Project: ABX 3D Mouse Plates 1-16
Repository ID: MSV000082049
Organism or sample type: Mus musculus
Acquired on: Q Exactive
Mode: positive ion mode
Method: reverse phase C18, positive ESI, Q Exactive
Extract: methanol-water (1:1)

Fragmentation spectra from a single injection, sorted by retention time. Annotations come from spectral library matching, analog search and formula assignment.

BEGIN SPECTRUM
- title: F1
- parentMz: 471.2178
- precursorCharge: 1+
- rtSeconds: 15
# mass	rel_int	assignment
471.2126	6
453.2079	7	C18H33N2O11+
435.1993	20	C18H31N2O10+
338.8194	5
308.1450	26
291.1557	5	C12H23N2O6+
273.1454	25	C12H21N2O5+
255.1347	7	C12H19N2O4+
245.0512	6	C6H13O10+
225.1235	100	C11H17N2O3+
214.9628	5
198.9852	5
196.8785	7
158.9214	11
156.0423	6
147.1130	25	C6H15N2O2+
130.0865	32	C6H12NO2+
128.0706	81	C6H10NO2+
127.0394	6	C6H7O3+
111.0442	5	C6H7O2+
110.0711	6
110.0601	21	C6H8NO+
96.0443	7	C5H6NO+
85.0287	17	C4H5O2+
84.0809	86	C5H10N+
82.0653	6	C5H8N+
81.0337	20	C5H5O+
69.0340	6	C4H5O+
END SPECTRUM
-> The ion is C18H35N2O12+.

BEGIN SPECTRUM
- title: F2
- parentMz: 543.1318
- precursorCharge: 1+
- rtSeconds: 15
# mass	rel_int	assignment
543.1325	100	C21H28NaO15+ (precursor)
485.3024	3
382.0829	4
381.0796	54	C15H18NaO10+
363.0704	5	C15H16NaO9+
END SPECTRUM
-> Ion C21H28NaO15+, likely [M+Na]+ of C21H28O15; structure open.

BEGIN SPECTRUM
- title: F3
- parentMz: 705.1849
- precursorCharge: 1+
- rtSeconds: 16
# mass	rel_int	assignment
705.1847	100	C27H38NaO20+ (precursor)
543.1331	82	C21H28NaO15+
537.3544	3
525.1240	9	C21H26NaO14+
492.7971	3
485.3028	16
381.0795	51	C15H18NaO10+
365.1069	4
363.0689	38	C15H16NaO9+
291.0394	5
274.7516	3
219.0163	3
205.7555	2
104.1073	3
60.0628	2
58.9383	2
50.0424	2
END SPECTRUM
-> Ion C27H38NaO20+, likely [M+Na]+ of C27H38O20; structure open.

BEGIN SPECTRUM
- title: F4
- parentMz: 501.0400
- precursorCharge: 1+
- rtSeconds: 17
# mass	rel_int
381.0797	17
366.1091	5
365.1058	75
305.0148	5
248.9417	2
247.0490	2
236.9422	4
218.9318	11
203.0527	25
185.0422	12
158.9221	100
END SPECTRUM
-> No confident match or formula.

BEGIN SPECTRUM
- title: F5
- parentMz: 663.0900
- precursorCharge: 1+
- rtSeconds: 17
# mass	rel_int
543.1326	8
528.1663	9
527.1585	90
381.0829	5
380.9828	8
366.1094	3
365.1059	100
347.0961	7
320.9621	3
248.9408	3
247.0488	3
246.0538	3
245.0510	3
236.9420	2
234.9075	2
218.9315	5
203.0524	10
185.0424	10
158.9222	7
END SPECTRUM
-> No confident match or formula.

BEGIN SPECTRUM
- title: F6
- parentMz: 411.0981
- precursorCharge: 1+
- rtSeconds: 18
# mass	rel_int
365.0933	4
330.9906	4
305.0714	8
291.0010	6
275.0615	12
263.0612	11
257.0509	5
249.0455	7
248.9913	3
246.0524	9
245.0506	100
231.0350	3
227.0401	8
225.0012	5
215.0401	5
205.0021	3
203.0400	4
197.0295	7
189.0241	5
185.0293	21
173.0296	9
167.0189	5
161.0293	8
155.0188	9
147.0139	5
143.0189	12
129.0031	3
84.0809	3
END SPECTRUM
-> Not annotated.

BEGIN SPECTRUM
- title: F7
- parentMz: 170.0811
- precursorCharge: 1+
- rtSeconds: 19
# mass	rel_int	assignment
170.0811	19	C8H12NO3+ (precursor)
153.0742	4
152.0706	100	C8H10NO2+
134.0600	26	C8H8NO+
END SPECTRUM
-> pyridoxine, Cc1ncc(CO)c(CO)c1O; C8H11NO3, [M+H]+. No standard was run.
Candidates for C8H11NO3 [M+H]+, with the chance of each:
  pyridoxine, Cc1ncc(CO)c(CO)c1O: 0.91
  other: 0.09

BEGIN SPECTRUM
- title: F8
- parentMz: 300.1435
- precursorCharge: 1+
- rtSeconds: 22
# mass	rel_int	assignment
300.1440	10	C14H22NO6+ (precursor)
283.1370	6
282.1335	86	C14H20NO5+
264.1231	6	C14H18NO4+
198.9851	4
162.0762	8	C6H12NO4+
150.0915	18	C9H12NO+
144.0656	4	C6H10NO3+
122.0683	3
121.0648	100	C8H9O+
93.0700	2
END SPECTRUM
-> Ion C14H22NO6+, likely [M+H]+ of C14H21NO6; structure open.
Candidates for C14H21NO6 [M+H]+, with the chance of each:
  Oc1ccc(CCNCC2(O)OCC(O)C(O)C2O)cc1 (in silico): 0.06
  OCC1OC(O)(CNCCc2ccc(O)cc2)C(O)C1O (in silico): 0.05
  other: 0.89

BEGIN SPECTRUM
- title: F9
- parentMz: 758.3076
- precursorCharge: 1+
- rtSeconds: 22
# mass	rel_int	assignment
325.1138	2
272.0656	2
267.0865	5	C13H15O6+
207.0658	4
177.0547	2
163.0603	7	C6H11O5+
145.0496	31	C6H9O4+
141.0546	11	C7H9O3+
133.0605	4
132.1019	100	C6H14NO2+
127.0390	15	C6H7O3+
109.0285	5	C6H5O2+
97.0284	8	C5H5O2+
86.0965	92	C5H12N+
85.0285	32	C4H5O2+
69.0338	2
END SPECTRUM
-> Formula only (level 4): ion C26H52N3O22+; adduct uncertain.

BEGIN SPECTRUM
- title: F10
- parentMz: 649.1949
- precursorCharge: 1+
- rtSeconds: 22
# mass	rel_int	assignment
649.1948	100	C25H38NaO18+ (precursor)
509.1454	5	C18H30NaO15+
487.1382	4
434.1071	3	C17H22O13+•
365.1051	14	C12H22NaO11+
347.0943	11	C12H20NaO10+
319.1016	4
232.2420	3
201.0376	11	C6H10NaO6+
169.9376	3
145.0495	12	C6H9O4+
127.0388	5	C6H7O3+
119.9219	3
97.0285	3	C5H5O2+
85.0286	12	C4H5O2+
END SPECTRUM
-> The ion is C25H38NaO18+. Another ion of the same compound would help confirm this.

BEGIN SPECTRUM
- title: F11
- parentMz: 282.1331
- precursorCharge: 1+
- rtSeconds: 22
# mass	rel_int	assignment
282.1339	50	C14H20NO5+ (precursor)
265.1288	3
264.1236	5	C14H18NO4+
253.9521	2
246.0792	3
236.1844	4
162.0763	7	C6H12NO4+
150.0915	6	C9H12NO+
150.0775	4
144.0654	4	C6H10NO3+
136.0618	44
133.0320	2
122.0683	4
121.0648	100	C8H9O+
97.0284	4	C5H5O2+
93.0699	3
85.0284	2
84.0808	3
84.0446	3
74.0602	2
70.0655	5	C4H8N+
69.0338	3
END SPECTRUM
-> The ion is C14H20NO5+.

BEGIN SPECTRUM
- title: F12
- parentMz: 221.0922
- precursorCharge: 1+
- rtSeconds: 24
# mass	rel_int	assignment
221.0925	20	C11H13N2O3+ (precursor)
204.0661	4	C11H10NO3+
203.0824	4	C11H11N2O2+
186.0556	3
176.0907	6
176.0730	3
175.0868	100	C10H11N2O+
174.1124	2
159.0643	3
158.0602	38	C10H8NO+
157.0764	11	C10H9N2+
150.0583	4
148.0755	2
146.0602	2
136.0759	4	C8H10NO+
133.0322	3
132.0444	8	C8H6NO+
130.0652	22	C9H8N+
104.0530	4
84.0443	2
74.0603	3
END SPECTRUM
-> The ion is C11H13N2O3+.

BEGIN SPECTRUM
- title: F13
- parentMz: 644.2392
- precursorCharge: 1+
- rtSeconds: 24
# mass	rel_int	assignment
325.1145	3
267.0866	8	C13H15O6+
207.0648	7	C11H11O4+
177.0544	3
163.0602	21	C6H11O5+
145.0497	76	C6H9O4+
141.0546	27	C7H9O3+
138.0913	3
127.0391	39	C6H7O3+
121.0651	8	C8H9O+
109.0284	22	C6H5O2+
99.0439	3
97.0286	25	C5H5O2+
91.0393	7	C3H7O3+
85.0286	100	C4H5O2+
81.0336	2
69.0337	6	C4H5O+
61.0287	3
END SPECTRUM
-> The ion is C25H42NO18+.

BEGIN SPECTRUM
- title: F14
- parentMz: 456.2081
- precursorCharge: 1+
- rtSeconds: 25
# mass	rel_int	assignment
452.9375	4
438.1954	14	C18H32NO11+
372.1557	5
276.1439	100	C12H22NO6+
276.0892	6
258.1333	86	C12H20NO5+
248.1483	4
230.1387	53	C11H20NO4+
212.1287	13	C11H18NO3+
210.1131	18	C11H16NO3+
198.0909	4	C13H12NO+
145.0494	5	C6H9O4+
144.1019	16	C7H14NO2+
143.0581	7
132.1022	36	C6H14NO2+
127.0392	15	C6H7O3+
120.0807	4
110.0711	17
97.0285	17	C5H5O2+
88.0395	32	C3H6NO2+
86.0965	44	C5H12N+
85.0285	28	C4H5O2+
84.0810	8	C5H10N+
84.0443	5	C4H6NO+
81.0336	6	C5H5O+
72.0810	5	C4H10N+
70.0654	21	C4H8N+
69.0339	4	C4H5O+
END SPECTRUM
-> The ion is C18H34NO12+.

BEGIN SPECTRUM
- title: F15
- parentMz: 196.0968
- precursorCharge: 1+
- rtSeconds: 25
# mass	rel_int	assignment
196.0969	86	C10H14NO3+ (precursor)
190.9647	2
190.9530	5
178.0863	2
172.9536	13
169.1057	4
168.1021	100	C9H14NO2+
154.9419	3
153.0663	2
152.0706	2
150.0914	3
126.0743	4
125.0710	16
121.0649	2
108.0445	10	C6H6NO+
70.0655	3
END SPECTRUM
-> Ion C10H14NO3+, likely [M+H]+ of C10H13NO3; structure open. Class: Pyridines and derivatives.
Candidates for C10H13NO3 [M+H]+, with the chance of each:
  5-(1-hydroxybutyl)pyridine-2-carboxylic acid, CCCC(O)c1ccc(C(=O)O)nc1: 0.16
  5-(2-hydroxybutyl)pyridine-2-carboxylic acid, CCC(O)Cc1ccc(C(=O)O)nc1: 0.07
  other: 0.77

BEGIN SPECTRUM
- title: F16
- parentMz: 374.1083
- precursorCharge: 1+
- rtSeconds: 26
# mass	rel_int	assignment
374.1086	5	C15H20NO10+ (precursor)
199.0795	4
198.0761	100	C9H12NO4+
180.0655	21	C9H10NO3+
141.0182	14	C6H5O4+
131.0341	2
129.1023	2
124.0394	53	C6H6NO2+
113.0233	3
106.0287	14	C6H4NO+
86.0966	7	C5H12N+
85.0285	9	C4H5O2+
84.0808	2
73.0287	4
72.0811	3
70.0654	3
END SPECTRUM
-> The ion is C15H20NO10+. Class: Organooxygen compounds.

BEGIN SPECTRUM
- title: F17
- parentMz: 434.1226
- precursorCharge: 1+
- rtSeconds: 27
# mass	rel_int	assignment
308.0909	22	C10H18N3O6S+
284.1619	3
283.1382	4
246.1463	4
245.0595	3
233.0592	31
179.0486	100
173.1287	4	C8H17N2O2+
162.0221	65	C5H8NO3S+
145.0494	3
144.0114	19	C5H6NO2S+
133.0609	9	C4H9N2O3+
130.0499	10	C5H8NO3+
129.1024	5	C6H13N2O+
127.0390	50	C6H7O3+
124.0398	3
116.0168	8	C4H6NOS+
110.0713	5	C5H8N3+
110.0602	5	C6H8NO+
97.0285	3
86.0966	51	C5H12N+
85.0284	3
84.0809	9	C5H10N+
84.0444	11	C4H6NO+
76.0218	58	C2H6NS+
74.0604	3
72.0810	17	C4H10N+
70.0655	11	C4H8N+
END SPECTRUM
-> Ion C16H24N3O9S+, likely [M+H]+ of C16H23N3O9S; structure open. Class: Carboxylic acids and derivatives.

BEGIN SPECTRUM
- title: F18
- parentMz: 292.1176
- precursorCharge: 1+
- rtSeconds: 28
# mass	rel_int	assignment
292.1176	100	C15H18NO5+ (precursor)
268.8907	14
247.1078	13
246.1127	40	C14H16NO3+
244.0968	39	C14H14NO3+
216.1027	9	C13H14NO2+
204.1020	24	C12H14NO2+
202.0860	8	C12H12NO2+
198.0914	25	C13H12NO+
188.9248	14
171.0804	13	C12H11O+
156.0809	11	C11H10N+
147.0437	10	C9H7O2+
143.0579	40
136.0759	24	C8H10NO+
131.0491	10	C9H7O+
130.0652	15	C9H8N+
120.0808	26	C8H10N+
112.0394	32	C5H6NO2+
107.0492	15	C7H7O+
103.0542	8	C8H7+
97.0284	62	C5H5O2+
91.0543	36	C7H7+
86.0965	12	C5H12N+
84.0808	30	C5H10N+
84.0445	11	C4H6NO+
72.0810	16	C4H10N+
70.0653	8	C4H8N+
END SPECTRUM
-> Ion formula probably C15H18NO5+.

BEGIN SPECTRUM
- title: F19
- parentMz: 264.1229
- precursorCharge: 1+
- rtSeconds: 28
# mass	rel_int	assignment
264.1230	100	C14H18NO4+ (precursor)
246.1335	8
228.1223	4
200.1277	11
162.0912	4	C10H12NO+
156.0772	9
144.0812	15	C10H10N+
144.0476	4
136.0758	9	C8H10NO+
134.0963	8	C9H12N+
132.0809	44	C9H10N+
130.0650	4	C9H8N+
129.1022	8
127.0392	7	C6H7O3+
122.0716	14
121.0648	10	C8H9O+
120.0808	37	C8H10N+
110.0711	11
105.0701	14	C8H9+
97.0282	7	C5H5O2+
95.0858	4	C7H11+
91.0543	8	C7H7+
86.0966	17	C5H12N+
85.0284	8	C4H5O2+
84.0808	11	C5H10N+
72.0809	8	C4H10N+
70.0654	24	C4H8N+
69.0337	4	C4H5O+
END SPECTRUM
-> The ion is C14H18NO4+.

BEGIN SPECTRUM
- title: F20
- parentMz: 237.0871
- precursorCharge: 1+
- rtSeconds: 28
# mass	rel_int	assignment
237.0873	8	C11H13N2O4+ (precursor)
220.0609	17	C11H10NO4+
203.0828	5
202.0498	19	C11H8NO3+
192.1025	4
192.0658	59	C10H10NO3+
190.0862	8
174.0914	5
174.0551	57	C10H8NO2+
164.0711	16	C9H10NO2+
157.0763	4
150.0553	27	C8H8NO2+
146.0968	5
146.0602	100	C9H8NO+
137.0458	6
136.0758	67	C8H10NO+
129.1025	5
120.0444	9	C7H6NO+
118.0652	16	C8H8N+
104.0494	4	C7H6N+
101.0599	9
99.0078	9	C4H3O3+
94.0652	36	C6H8N+
86.0966	9
84.0809	10	C5H10N+
74.0239	6	C2H4NO2+
72.0811	5
70.0654	4	C4H8N+
END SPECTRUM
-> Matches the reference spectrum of Formylkynurenine. Formula C11H12N2O4, ion [M+H]+, structure NC(CC(=O)c1ccccc1NC=O)C(=O)O. Isomers are not excluded. (Organooxygen compounds)

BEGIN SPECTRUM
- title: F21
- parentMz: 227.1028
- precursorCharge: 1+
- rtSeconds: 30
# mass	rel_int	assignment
227.1030	23	C10H15N2O4+ (precursor)
209.0923	9	C10H13N2O3+
181.0972	15	C9H13N2O2+
116.0707	100	C5H10NO2+
86.0966	3
84.0809	3	C5H10N+
84.0445	57	C4H6NO+
70.0655	36	C4H8N+ pyrrolinium (proline/pyrrolidine immonium)
END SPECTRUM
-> PyroGlu-Pro, C10H14N2O4, [M+H]+, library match (level 2). SMILES O=C1CCC(C(=O)N2CCCC2C(=O)O)N1. Class: Organic acids and derivatives / Carboxylic acids and derivatives.

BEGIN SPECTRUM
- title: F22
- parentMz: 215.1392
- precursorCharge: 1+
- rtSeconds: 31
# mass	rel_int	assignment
215.1393	13	C10H19N2O3+ (precursor)
197.0916	4
187.1441	7
142.1227	6
127.0870	6	C6H11N2O+
117.0740	3
116.0707	100	C5H10NO2+
101.0710	4
86.0966	31	C5H12N+
84.0810	2	C5H10N+
84.0446	4	C4H6NO+
74.0604	5	C3H8NO+
73.0845	2
72.0811	60	C4H10N+ valine immonium
70.0655	29	C4H8N+ pyrrolinium (proline/pyrrolidine immonium)
56.0500	2
55.0548	3	C4H7+
END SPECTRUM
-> Neutral formula C10H18N2O3 ([M+H]+); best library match Valylproline, SMILES CC(C)C(N)C(=O)N1CCCC1C(=O)O.
